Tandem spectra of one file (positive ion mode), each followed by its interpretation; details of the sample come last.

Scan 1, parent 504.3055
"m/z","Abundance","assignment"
"120.9661","3",""
"145.9979","2","C2H6NNaO3P+"
"195.0030","3","C3H9NaO6P+"
"341.3052","10","C21H41O3+"
"443.2535","14","C21H41NaO6P+ (C2H7NO lost)"
"461.2641","100","C21H43NaO7P+ (C2H5N lost)"
"504.3060","6","C23H48NNaO7P+ precursor"
Assignment: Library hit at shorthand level: LPE 18:0 | C23H48NO7P | [M+Na]+. (lysophosphatidylethanolamine). RT = 9.3 min

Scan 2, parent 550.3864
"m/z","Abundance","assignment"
"104.1068","44","C5H14NO+"
"184.0733","100","C5H15NO4P+"
"258.1100","3",""
"367.3210","3",""
"532.3758","11","C28H55NO6P+ (H2O lost)"
"550.3865","24","C28H57NO7P+ precursor"
Assignment: [M+H]+ of LPC 20:1, C28H56NO7P (rule-based lipid annotation). RT = 9.3 min

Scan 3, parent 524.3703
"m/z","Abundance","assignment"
"104.1067","41","C5H14NO+"
"184.0732","100","C5H15NO4P+"
"258.1103","3",""
"341.3046","3",""
"506.3600","10","C26H53NO6P+ (H2O lost)"
"524.3699","24","C26H55NO7P+ precursor"
Assignment: LPC 18:0, C26H54NO7P, [M+H]+; lysophosphatidylcholine by its class-specific fragments. The spectrum gives chain length, not branching or attachment site. RT = 9.6 min

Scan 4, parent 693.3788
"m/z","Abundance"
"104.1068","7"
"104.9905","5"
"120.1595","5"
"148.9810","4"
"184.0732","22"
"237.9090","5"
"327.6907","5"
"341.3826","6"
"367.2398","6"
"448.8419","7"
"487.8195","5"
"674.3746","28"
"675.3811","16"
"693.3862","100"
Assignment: Not annotated. RT = 10.2 min

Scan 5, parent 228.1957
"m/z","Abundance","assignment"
"95.0852","32","C7H11+"
"97.1009","15","C7H13+"
"109.1010","35","C8H13+"
"119.0855","11","C9H11+"
"133.1012","13","C10H13+ (C3H13NO2 lost)"
"137.0962","9",""
"147.1168","8","C11H15+ (C2H11NO2 lost)"
"149.1325","7","C11H17+ (C2H9NO2 lost)"
"151.1482","13","C11H19+ (C2H7NO2 lost)"
"175.1481","100","C13H19+ (2 H2O + NH3 lost)"
"193.1587","71","C13H21O+ (H2O + NH3 lost)"
"210.1853","55","C13H24NO+ (H2O lost)"
"211.1694","39","C13H23O2+ (NH3 lost)"
"228.1957","94","C13H26NO2+ precursor"
Assignment: Ion formula C13H26NO2+; adduct and structure open. Likely class: Fatty Acyls. Confidence 1.00. RT = 10.3 min

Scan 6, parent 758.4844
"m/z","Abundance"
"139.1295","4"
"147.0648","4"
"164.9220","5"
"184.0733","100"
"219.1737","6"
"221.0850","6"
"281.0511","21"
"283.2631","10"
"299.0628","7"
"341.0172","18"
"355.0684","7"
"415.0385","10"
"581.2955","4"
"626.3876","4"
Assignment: No confident match or formula. RT = 10.6 min

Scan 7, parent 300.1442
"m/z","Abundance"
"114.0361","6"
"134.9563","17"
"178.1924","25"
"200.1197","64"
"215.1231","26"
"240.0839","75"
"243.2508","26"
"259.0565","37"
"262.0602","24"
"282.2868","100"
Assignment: Not annotated. RT = 11.4 min

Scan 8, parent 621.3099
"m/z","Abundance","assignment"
"159.0805","7","C11H11O+"
"193.0414","7",""
"213.1640","8","C16H21+"
"215.1432","23","C15H19O+"
"223.0521","35","C11H12O3P+"
"243.1744","7","C17H23O+"
"271.2058","42","C19H27O+"
"279.1145","47","C15H20O3P+"
"335.1774","26","C19H28O3P+"
"433.1543","26","C19H31O7P2+"
"453.1230","46","C21H27O7P2+"
"509.1857","100","C25H35O7P2+"
"565.2487","11","C29H43O7P2+ (C4H8 lost)"
"621.3104","97","C33H51O7P2+ precursor"
Assignment: Likely formula C33H50O7P2 ([M+H]+, ion C33H51O7P2+). Likely class: Benzene and substituted derivatives. Confidence 0.96. RT = 12.0 min.
Chance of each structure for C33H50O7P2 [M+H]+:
  CC(C)(C)c1ccc(OP2OCC3(CO2)COP(=O)(Oc2ccc(C(C)(C)C)cc2C(C)(C)C)OC3)c(C(C)(C)C)c1 (0.30)
  CC(C)(C)c1ccc(OP2(=O)OCC3(CO2)COP(=O)(c2ccc(C(C)(C)C)cc2C(C)(C)C)OC3)c(C(C)(C)C)c1 (in silico) (0.04)
  none of these (0.66)

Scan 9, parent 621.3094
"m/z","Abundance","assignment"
"159.0805","7","C11H11O+"
"193.0413","6",""
"213.1639","9","C16H21+"
"215.1431","22","C15H19O+"
"223.0520","35","C11H12O3P+"
"243.1744","7","C17H23O+"
"271.2058","40","C19H27O+"
"279.1145","45","C15H20O3P+"
"335.1773","25","C19H28O3P+"
"433.1544","20","C19H31O7P2+"
"453.1230","44","C21H27O7P2+"
"509.1856","100","C25H35O7P2+"
"565.2484","11","C29H43O7P2+ (C4H8 lost)"
"621.3102","82","C33H51O7P2+ precursor"
Assignment: Likely formula C33H50O7P2 ([M+H]+, ion C33H51O7P2+). Likely class: Benzene and substituted derivatives. Confidence 0.96. RT = 12.3 min.
Chance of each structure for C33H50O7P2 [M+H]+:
  CC(C)(C)c1ccc(OP2OCC3(CO2)COP(=O)(Oc2ccc(C(C)(C)C)cc2C(C)(C)C)OC3)c(C(C)(C)C)c1 (0.30)
  CC(C)(C)c1ccc(OP2(=O)OCC3(CO2)COP(=O)(c2ccc(C(C)(C)C)cc2C(C)(C)C)OC3)c(C(C)(C)C)c1 (in silico) (0.04)
  none of these (0.66)

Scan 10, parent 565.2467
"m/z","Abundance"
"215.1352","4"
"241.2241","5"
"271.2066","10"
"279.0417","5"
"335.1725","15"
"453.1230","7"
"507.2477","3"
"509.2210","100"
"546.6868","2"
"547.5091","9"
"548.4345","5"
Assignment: Not annotated. RT = 12.3 min

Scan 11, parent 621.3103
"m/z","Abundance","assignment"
"159.0806","3","C11H11O+"
"213.1641","3","C16H21+"
"215.1433","9","C15H19O+"
"223.0521","14","C11H12O3P+"
"243.1746","3","C17H23O+"
"271.2059","16","C19H27O+"
"279.1146","18","C15H20O3P+"
"335.1775","10",""
"377.0915","6","C15H23O7P2+"
"433.1544","9","C19H31O7P2+"
"453.1231","16","C21H27O7P2+"
"509.1858","36","C25H35O7P2+"
"565.2490","5","C29H43O7P2+ (C4H8 lost)"
"621.3103","100","C33H51O7P2+ precursor"
Assignment: Likely formula C33H50O7P2 ([M+H]+, ion C33H51O7P2+). Likely class: Benzene and substituted derivatives. Confidence 0.96. RT = 12.4 min.
Chance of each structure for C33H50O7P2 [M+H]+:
  CC(C)(C)c1ccc(OP2OCC3(CO2)COP(=O)(Oc2ccc(C(C)(C)C)cc2C(C)(C)C)OC3)c(C(C)(C)C)c1 (0.30)
  CC(C)(C)c1ccc(OP2(=O)OCC3(CO2)COP(=O)(c2ccc(C(C)(C)C)cc2C(C)(C)C)OC3)c(C(C)(C)C)c1 (in silico) (0.04)
  none of these (0.66)

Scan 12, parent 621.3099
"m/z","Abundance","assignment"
"159.0805","7","C11H11O+"
"193.0413","6",""
"213.1639","9","C16H21+"
"215.1431","22","C15H19O+"
"223.0520","28","C11H12O3P+"
"243.1744","8","C17H23O+"
"271.2057","45","C19H27O+"
"279.1143","43","C15H20O3P+"
"335.1772","28","C19H28O3P+"
"433.1541","21","C19H31O7P2+"
"453.1227","34","C21H27O7P2+"
"509.1854","79","C25H35O7P2+"
"565.2479","9","C29H43O7P2+ (C4H8 lost)"
"621.3098","100","C33H51O7P2+ precursor"
Assignment: Likely formula C33H50O7P2 ([M+H]+, ion C33H51O7P2+). Likely class: Benzene and substituted derivatives. Confidence 0.96. RT = 12.6 min.
Chance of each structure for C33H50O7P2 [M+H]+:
  CC(C)(C)c1ccc(OP2OCC3(CO2)COP(=O)(Oc2ccc(C(C)(C)C)cc2C(C)(C)C)OC3)c(C(C)(C)C)c1 (0.30)
  CC(C)(C)c1ccc(OP2(=O)OCC3(CO2)COP(=O)(c2ccc(C(C)(C)C)cc2C(C)(C)C)OC3)c(C(C)(C)C)c1 (in silico) (0.04)
  none of these (0.66)

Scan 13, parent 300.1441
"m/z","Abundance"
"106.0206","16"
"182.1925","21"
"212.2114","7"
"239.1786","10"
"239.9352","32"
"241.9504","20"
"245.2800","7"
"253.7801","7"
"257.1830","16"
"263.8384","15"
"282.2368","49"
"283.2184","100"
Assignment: Unassigned. RT = 13.4 min

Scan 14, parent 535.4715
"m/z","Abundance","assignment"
"93.0697","5","C7H9+"
"95.0853","29","C7H11+"
"97.1010","17","C7H13+"
"107.0855","5","C8H11+"
"109.1011","30","C8H13+"
"111.1168","9","C8H15+"
"121.1012","23","C9H13+"
"123.1169","14","C9H15+"
"135.1170","19","C10H15+"
"149.1326","6","C11H17+"
"191.1796","12","C14H23+"
"209.1902","23","C14H25O+"
"253.2528","10","C17H33O+"
"535.4724","100","C34H63O4+ precursor"
Assignment: Ion formula C34H63O4+; adduct and structure open. Likely class: Glycerolipids. Confidence 0.95. RT = 13.9 min

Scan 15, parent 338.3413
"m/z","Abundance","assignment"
"95.0853","10",""
"97.1009","14","C7H13+"
"109.1011","9","C8H13+"
"111.1167","11","C8H15+"
"114.0912","11","C6H12NO+"
"121.1011","8","C9H13+"
"128.1070","8","C7H14NO+"
"135.1169","12","C10H15+"
"142.1227","7","C8H16NO+"
"149.1324","11","C11H17+"
"163.1481","7","C12H19+"
"303.3047","33","C22H39+ (H2O + NH3 lost)"
"321.3152","34","C22H41O+ (NH3 lost)"
"338.3417","100","C22H44NO+ precursor"
Assignment: FA 22:1 amide, C22H43NO, [M+H]+ (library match). Compound class: fatty acid amide. RT = 13.9 min

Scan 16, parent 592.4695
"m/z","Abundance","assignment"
"104.1068","100","C5H14NO+"
"124.9998","4",""
"184.0735","21","C5H15NO4P+"
"592.4705","62","C32H67NO6P+ precursor"
Assignment: Lipid LPC O-24:1 (C32H66NO6P, [M+H]+); chains and positions are not fixed. Confidence 0.94. RT = 14.5 min

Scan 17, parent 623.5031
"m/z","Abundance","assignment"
"91.0539","36","C7H7+"
"93.0696","29","C7H9+"
"95.0853","54","C7H11+"
"105.0697","29","C8H9+"
"107.0854","20","C8H11+"
"109.1010","38","C8H13+"
"117.0698","28","C9H9+"
"119.0855","32","C9H11+"
"123.1168","18","C9H15+"
"131.0855","38","C10H11+"
"133.1013","21","C10H13+"
"145.1012","26","C11H13+"
"313.2735","17","C19H37O3+"
"623.5036","100","C41H67O4+ precursor"
Assignment: Likely formula C41H68O5 ([M+H-H2O]+, ion C41H67O4+). Likely class: Glycerolipids. Confidence 0.96. RT = 14.7 min

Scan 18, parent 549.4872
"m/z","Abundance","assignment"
"95.0853","28","C7H11+"
"97.1010","15","C7H13+"
"107.0855","5","C8H11+"
"109.1011","20","C8H13+"
"111.1168","7","C8H15+"
"121.1012","16","C9H13+"
"123.1169","15","C9H15+"
"135.1170","16","C10H15+"
"137.1326","9","C10H17+"
"149.1326","8","C11H17+"
"219.2109","9","C16H27+"
"237.2216","19","C16H29O+"
"239.2371","11","C16H31O+"
"549.4879","100","C35H65O4+ precursor"
Assignment: Likely formula C35H66O5 ([M+H-H2O]+, ion C35H65O4+). Likely class: Glycerolipids. Confidence 0.92. RT = 14.8 min

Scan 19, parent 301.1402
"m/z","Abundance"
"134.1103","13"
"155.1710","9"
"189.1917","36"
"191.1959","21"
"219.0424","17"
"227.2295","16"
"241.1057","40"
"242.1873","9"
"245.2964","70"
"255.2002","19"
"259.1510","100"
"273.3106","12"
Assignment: Unassigned. RT = 15.2 min

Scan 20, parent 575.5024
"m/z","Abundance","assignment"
"93.0696","6","C7H9+"
"95.0852","39","C7H11+"
"97.1009","10","C7H13+"
"107.0854","6","C8H11+"
"109.1010","28","C8H13+"
"121.1011","10","C9H13+"
"123.1168","20","C9H15+"
"133.1012","6","C10H13+"
"135.1168","8","C10H15+"
"137.1325","10","C10H17+"
"149.1324","6","C11H17+"
"239.2369","12","C16H31O+"
"263.2370","15","C18H31O+"
"575.5035","100","C37H67O4+ precursor"
Assignment: Ion formula C37H67O4+; adduct and structure open. Likely class: Glycerolipids. Confidence 0.99. RT = 15.2 min

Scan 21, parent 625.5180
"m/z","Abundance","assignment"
"91.0539","33","C7H7+"
"93.0696","26","C7H9+"
"95.0853","54","C7H11+"
"105.0697","25","C8H9+"
"107.0854","19","C8H11+"
"109.1011","39","C8H13+"
"117.0698","21","C9H9+"
"119.0855","33","C9H11+"
"121.1011","25","C9H13+"
"131.0855","28","C10H11+"
"133.1012","24","C10H13+"
"135.1169","19","C10H15+"
"339.2893","69","C21H39O3+"
"625.5186","100","C41H69O4+ precursor"
Assignment: Likely formula C41H70O5 ([M+H-H2O]+, ion C41H69O4+). Likely class: Glycerolipids. Confidence 0.98. RT = 15.3 min

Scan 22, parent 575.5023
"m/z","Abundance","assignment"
"93.0696","7","C7H9+"
"95.0853","40","C7H11+"
"97.1009","9","C7H13+"
"107.0854","6","C8H11+"
"109.1010","27","C8H13+"
"121.1012","8","C9H13+"
"123.1168","20","C9H15+"
"133.1013","7","C10H13+"
"135.1169","7","C10H15+"
"137.1325","10","C10H17+"
"161.1324","6","C12H17+"
"239.2370","12","C16H31O+"
"263.2371","15","C18H31O+"
"575.5036","100","C37H67O4+ precursor"
Assignment: Ion formula C37H67O4+; adduct and structure open. Likely class: Glycerolipids. Confidence 0.99. RT = 15.3 min

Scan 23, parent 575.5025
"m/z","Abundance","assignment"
"93.0695","6","C7H9+"
"95.0852","42","C7H11+"
"97.1009","10","C7H13+"
"107.0853","6","C8H11+"
"109.1010","30","C8H13+"
"121.1010","10","C9H13+"
"123.1167","21","C9H15+"
"133.1013","6","C10H13+"
"135.1168","8","C10H15+"
"137.1324","10","C10H17+"
"161.1324","6","C12H17+"
"239.2367","12","C16H31O+"
"263.2370","15","C18H31O+"
"575.5034","100","C37H67O4+ precursor"
Assignment: Ion formula C37H67O4+; adduct and structure open. Likely class: Glycerolipids. Confidence 0.99. RT = 15.5 min

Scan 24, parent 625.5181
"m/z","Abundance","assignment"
"91.0540","21","C7H7+"
"93.0697","17","C7H9+"
"95.0853","37","C7H11+"
"105.0697","19","C8H9+"
"107.0855","14","C8H11+"
"109.1011","22","C8H13+"
"119.0855","25","C9H11+"
"121.1011","23","C9H13+"
"133.1013","21","C10H13+"
"135.1169","18","C10H15+"
"203.1797","21","C15H23+"
"265.2525","14","C18H33O+"
"339.2894","100","C21H39O3+"
"625.5179","45","C41H69O4+ precursor"
Assignment: Likely formula C41H70O5 ([M+H-H2O]+, ion C41H69O4+). Likely class: Glycerolipids. Confidence 0.98. RT = 15.5 min

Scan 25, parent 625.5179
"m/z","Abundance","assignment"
"91.0539","21","C7H7+"
"93.0695","17","C7H9+"
"95.0852","39","C7H11+"
"97.1009","15","C7H13+"
"105.0697","18","C8H9+"
"107.0854","15","C8H11+"
"109.1010","24","C8H13+"
"119.0855","28","C9H11+"
"121.1011","26","C9H13+"
"133.1012","22","C10H13+"
"135.1169","20","C10H15+"
"203.1795","24","C15H23+"
"339.2892","100","C21H39O3+"
"625.5186","41","C41H69O4+ precursor"
Assignment: Likely formula C41H70O5 ([M+H-H2O]+, ion C41H69O4+). Likely class: Glycerolipids. Confidence 0.98. RT = 15.7 min

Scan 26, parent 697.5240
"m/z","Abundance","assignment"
"146.9818","14","C2H5NaO4P+"
"474.4673","3",""
"492.4777","3",""
"514.4594","100",""
"638.4523","46","C34H66NNaO6P+ (C3H9N lost)"
"697.5259","4","C37H75N2NaO6P+ precursor"
Assignment: Lipid SM 32:1;O2 (C37H75N2O6P, [M+Na]+); chains and positions are not fixed. Confidence 0.97. RT = 16.0 min

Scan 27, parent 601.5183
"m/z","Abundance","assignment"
"93.0695","29","C7H9+"
"95.0852","59","C7H11+"
"97.1009","17","C7H13+"
"107.0854","21","C8H11+"
"109.1010","38","C8H13+"
"119.0855","9","C9H11+"
"121.1010","30","C9H13+"
"123.1167","22","C9H15+"
"133.1012","10","C10H13+"
"135.1168","23","C10H15+"
"137.1325","10","C10H17+"
"149.1324","13","C11H17+"
"163.1481","19","C12H19+"
"601.5190","100","C39H69O4+ precursor"
Assignment: Likely formula C39H70O5 ([M+H-H2O]+, ion C39H69O4+). Likely class: Glycerolipids. Confidence 0.96. RT = 16.0 min

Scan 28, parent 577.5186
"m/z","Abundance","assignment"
"95.0853","33","C7H11+"
"97.1009","15","C7H13+"
"109.1011","24","C8H13+"
"111.1167","7","C8H15+"
"121.1011","12","C9H13+"
"123.1168","12","C9H15+"
"135.1169","13","C10H15+"
"137.1325","6","C10H17+"
"149.1325","7","C11H17+"
"151.1482","4","C11H19+"
"239.2370","12","C16H31O+"
"247.2421","7","C18H31+"
"265.2526","17","C18H33O+"
"577.5189","100","C37H69O4+ precursor"
Assignment: Ion formula C37H69O4+; adduct and structure open. Likely class: Glycerolipids. Confidence 1.00. RT = 16.8 min

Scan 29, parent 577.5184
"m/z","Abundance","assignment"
"95.0852","30","C7H11+"
"97.1009","16","C7H13+"
"107.0852","4","C8H11+"
"109.1010","21","C8H13+"
"111.1167","9","C8H15+"
"121.1010","15","C9H13+"
"123.1167","13","C9H15+"
"135.1168","16","C10H15+"
"137.1324","7","C10H17+"
"149.1323","7","C11H17+"
"237.2213","7","C16H29O+"
"239.2366","7","C16H31O+"
"265.2524","10","C18H33O+"
"577.5186","100","C37H69O4+ precursor"
Assignment: Ion formula C37H69O4+; adduct and structure open. Likely class: Glycerolipids. Confidence 1.00. RT = 17.0 min

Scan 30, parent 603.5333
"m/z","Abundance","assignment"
"93.0696","7","C7H9+"
"95.0852","38","C7H11+"
"97.1009","12","C7H13+"
"107.0854","6","C8H11+"
"109.1010","26","C8H13+"
"111.1167","6","C8H15+"
"121.1010","8","C9H13+"
"123.1167","18","C9H15+"
"133.1011","6","C10H13+"
"135.1169","6","C10H15+"
"137.1324","9","C10H17+"
"263.2369","14","C18H31O+"
"267.2682","8","C18H35O+"
"603.5343","100","C39H71O4+ precursor"
Assignment: Likely formula C39H72O5 ([M+H-H2O]+, ion C39H71O4+). Likely class: Glycerolipids. Confidence 0.92. RT = 17.5 min

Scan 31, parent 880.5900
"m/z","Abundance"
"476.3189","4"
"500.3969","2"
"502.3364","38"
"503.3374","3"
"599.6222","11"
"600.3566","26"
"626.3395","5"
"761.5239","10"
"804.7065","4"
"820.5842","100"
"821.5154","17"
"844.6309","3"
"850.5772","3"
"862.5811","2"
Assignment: No confident match or formula. RT = 17.6 min

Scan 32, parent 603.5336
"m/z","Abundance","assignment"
"93.0695","11","C7H9+"
"95.0852","61","C7H11+"
"97.1009","20","C7H13+"
"107.0854","11","C8H11+"
"109.1010","42","C8H13+"
"111.1167","9","C8H15+"
"121.1010","13","C9H13+"
"123.1168","27","C9H15+"
"133.1012","10","C10H13+"
"135.1168","14","C10H15+"
"137.1324","16","C10H17+"
"175.1477","8","C13H19+"
"263.2368","17","C18H31O+"
"603.5345","100","C39H71O4+ precursor"
Assignment: Likely formula C39H72O5 ([M+H-H2O]+, ion C39H71O4+). Likely class: Glycerolipids. Confidence 0.92. RT = 17.6 min

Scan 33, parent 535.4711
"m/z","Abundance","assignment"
"93.0696","5","C7H9+"
"95.0852","30","C7H11+"
"97.1009","17","C7H13+"
"107.0854","6","C8H11+"
"109.1010","35","C8H13+"
"111.1166","9","C8H15+"
"121.1011","26","C9H13+"
"123.1168","15","C9H15+"
"135.1168","21","C10H15+"
"149.1324","7","C11H17+"
"191.1794","12","C14H23+"
"209.1900","23","C14H25O+"
"253.2525","10","C17H33O+"
"535.4719","100","C34H63O4+ precursor"
Assignment: Ion formula C34H63O4+; adduct and structure open. Likely class: Glycerolipids. Confidence 0.95. RT = 17.9 min

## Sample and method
Instrument: LTQ Velos ETD
Run type: pooled QC
Method: LC-MS/MS lipidomics positive mode
Data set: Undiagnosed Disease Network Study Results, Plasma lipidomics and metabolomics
